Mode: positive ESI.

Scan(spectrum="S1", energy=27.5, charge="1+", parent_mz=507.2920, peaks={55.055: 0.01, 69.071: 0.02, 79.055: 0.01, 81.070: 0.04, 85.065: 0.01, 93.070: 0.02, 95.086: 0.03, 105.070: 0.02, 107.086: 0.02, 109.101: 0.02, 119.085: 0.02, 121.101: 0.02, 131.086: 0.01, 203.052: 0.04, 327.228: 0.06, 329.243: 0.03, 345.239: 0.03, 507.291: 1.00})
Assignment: C26H44NaO8+; most likely C26H44O8 as [M+Na]+. No structure assigned.
Fragment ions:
507.291 precursor
345.239 C20H34NaO3+ (C6H10O5 lost)
327.228 C20H32NaO2+ (C6H12O6 lost)
203.052 C6H12NaO6+
131.086 C10H11+
121.101 C9H13+
119.085 C9H11+
109.101 C8H13+
107.086 C8H11+
105.070 C8H9+
95.086 C7H11+
93.070 C7H9+
85.065 C5H9O+
81.070 C6H9+
79.055 C6H7+
69.071 C5H9+
55.055 C4H7+

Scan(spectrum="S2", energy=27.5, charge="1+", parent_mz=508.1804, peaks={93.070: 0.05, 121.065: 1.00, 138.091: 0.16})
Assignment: Ion formula probably C24H30NO11+.
Fragment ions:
138.091 C8H12NO+
121.065 C8H9O+
93.070 C7H9+

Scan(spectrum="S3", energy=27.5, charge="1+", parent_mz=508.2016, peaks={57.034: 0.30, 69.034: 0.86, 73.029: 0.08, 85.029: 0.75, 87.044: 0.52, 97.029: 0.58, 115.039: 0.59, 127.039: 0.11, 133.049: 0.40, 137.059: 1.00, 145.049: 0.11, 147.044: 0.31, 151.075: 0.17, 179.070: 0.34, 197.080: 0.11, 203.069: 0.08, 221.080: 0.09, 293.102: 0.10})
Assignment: C21H34NO13+; most likely C21H30O13 as [M+NH4]+. No structure assigned. Likely class: Organooxygen compounds.
Ranked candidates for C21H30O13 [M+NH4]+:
COc1cc(CCC(=O)O)ccc1OC1OC(COC2OCC(O)C(O)C2O)C(O)C(O)C1O (in silico), p=10%
other, p=90%
Fragment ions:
203.069 C12H11O3+
197.080 C10H13O4+
179.070 C10H11O3+
151.075 C9H11O2+
147.044 C9H7O2+
145.049 C6H9O4+
137.059 C8H9O2+
133.049 C5H9O4+
127.039 C6H7O3+
115.039 C5H7O3+
97.029 C5H5O2+
87.044 C4H7O2+
85.029 C4H5O2+
73.029 C3H5O2+
69.034 C4H5O+
57.034 C3H5O+

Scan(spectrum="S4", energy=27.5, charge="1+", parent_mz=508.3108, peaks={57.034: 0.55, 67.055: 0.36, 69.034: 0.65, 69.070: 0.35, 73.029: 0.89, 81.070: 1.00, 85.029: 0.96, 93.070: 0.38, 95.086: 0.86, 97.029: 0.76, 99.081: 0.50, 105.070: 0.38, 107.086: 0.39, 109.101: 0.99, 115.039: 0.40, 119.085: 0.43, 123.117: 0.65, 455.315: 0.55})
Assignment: C24H46NO10+; most likely C24H42O10 as [M+NH4]+. No structure assigned.
Fragment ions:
123.117 C9H15+
119.085 C9H11+
115.039 C5H7O3+
109.101 C8H13+
107.086 C8H11+
105.070 C8H9+
99.081 C6H11O+
97.029 C5H5O2+
95.086 C7H11+
93.070 C7H9+
85.029 C4H5O2+
81.070 C6H9+
73.029 C3H5O2+
69.070 C5H9+
69.034 C4H5O+
67.055 C5H7+
57.034 C3H5O+

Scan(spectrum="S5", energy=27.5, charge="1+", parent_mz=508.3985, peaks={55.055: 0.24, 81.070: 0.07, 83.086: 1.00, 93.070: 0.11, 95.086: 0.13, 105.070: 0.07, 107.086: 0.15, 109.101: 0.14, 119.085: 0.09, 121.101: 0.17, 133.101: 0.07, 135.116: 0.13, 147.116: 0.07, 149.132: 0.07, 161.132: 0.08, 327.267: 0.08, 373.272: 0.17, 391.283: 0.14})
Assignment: C30H54NO5+; most likely C30H50O5 as [M+NH4]+. No structure assigned.
Fragment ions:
391.283 C24H39O4+ (C6H15NO lost)
161.132 C12H17+
149.132 C11H17+
147.116 C11H15+
135.116 C10H15+
133.101 C10H13+
121.101 C9H13+
119.085 C9H11+
109.101 C8H13+
107.086 C8H11+
105.070 C8H9+
95.086 C7H11+
93.070 C7H9+
83.086 C6H11+
81.070 C6H9+
55.055 C4H7+

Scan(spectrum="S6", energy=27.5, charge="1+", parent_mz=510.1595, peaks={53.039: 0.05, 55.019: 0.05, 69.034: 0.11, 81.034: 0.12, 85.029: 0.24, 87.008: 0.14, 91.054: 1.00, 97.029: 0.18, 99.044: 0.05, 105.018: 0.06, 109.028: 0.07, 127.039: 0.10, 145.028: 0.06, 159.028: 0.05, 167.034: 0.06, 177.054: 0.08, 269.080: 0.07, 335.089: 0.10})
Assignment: C23H28NO12+; most likely C23H24O12 as [M+NH4]+. No structure assigned.
Fragment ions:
269.080 C16H13O4+
177.054 C10H9O3+
167.034 C8H7O4+
159.028 C6H7O5+
145.028 C9H5O2+
127.039 C6H7O3+
109.028 C6H5O2+
105.018 C3H5O4+
99.044 C5H7O2+
97.029 C5H5O2+
91.054 C7H7+
87.008 C3H3O3+
85.029 C4H5O2+
81.034 C5H5O+
69.034 C4H5O+
55.019 C3H3O+
53.039 C4H5+

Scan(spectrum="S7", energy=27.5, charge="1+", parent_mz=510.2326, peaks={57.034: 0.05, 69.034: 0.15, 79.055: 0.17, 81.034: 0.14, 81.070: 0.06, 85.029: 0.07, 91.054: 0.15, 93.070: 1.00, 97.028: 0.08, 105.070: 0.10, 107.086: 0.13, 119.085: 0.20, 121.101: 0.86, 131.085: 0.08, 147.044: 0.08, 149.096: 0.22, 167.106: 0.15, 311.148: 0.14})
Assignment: C25H36NO10+; most likely C25H32O10 as [M+NH4]+. No structure assigned.
Fragment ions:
311.148 C16H23O6+ (C9H13NO4 lost)
167.106 C10H15O2+
149.096 C10H13O+
147.044 C9H7O2+
131.085 C10H11+
121.101 C9H13+
119.085 C9H11+
107.086 C8H11+
105.070 C8H9+
97.028 C5H5O2+
93.070 C7H9+
91.054 C7H7+
85.029 C4H5O2+
81.070 C6H9+
81.034 C5H5O+
79.055 C6H7+
69.034 C4H5O+
57.034 C3H5O+

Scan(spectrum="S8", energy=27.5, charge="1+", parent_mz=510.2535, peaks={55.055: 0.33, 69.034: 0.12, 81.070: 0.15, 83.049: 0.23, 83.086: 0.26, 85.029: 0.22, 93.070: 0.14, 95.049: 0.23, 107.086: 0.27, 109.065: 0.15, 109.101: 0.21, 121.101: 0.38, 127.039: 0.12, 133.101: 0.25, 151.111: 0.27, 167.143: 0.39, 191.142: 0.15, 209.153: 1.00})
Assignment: C22H40NO12+; most likely C22H36O12 as [M+NH4]+. No structure assigned.
Fragment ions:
209.153 C13H21O2+
191.142 C13H19O+
167.143 C11H19O+
151.111 C10H15O+
133.101 C10H13+
127.039 C6H7O3+
121.101 C9H13+
109.101 C8H13+
109.065 C7H9O+
107.086 C8H11+
95.049 C6H7O+
93.070 C7H9+
85.029 C4H5O2+
83.086 C6H11+
83.049 C5H7O+
81.070 C6H9+
69.034 C4H5O+
55.055 C4H7+

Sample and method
Species named by the depositors: Nerium oleander
MS platform: Q Exactive
Title: Reference metabolome of Nerium oleander, several tissues, redundant spectra removed
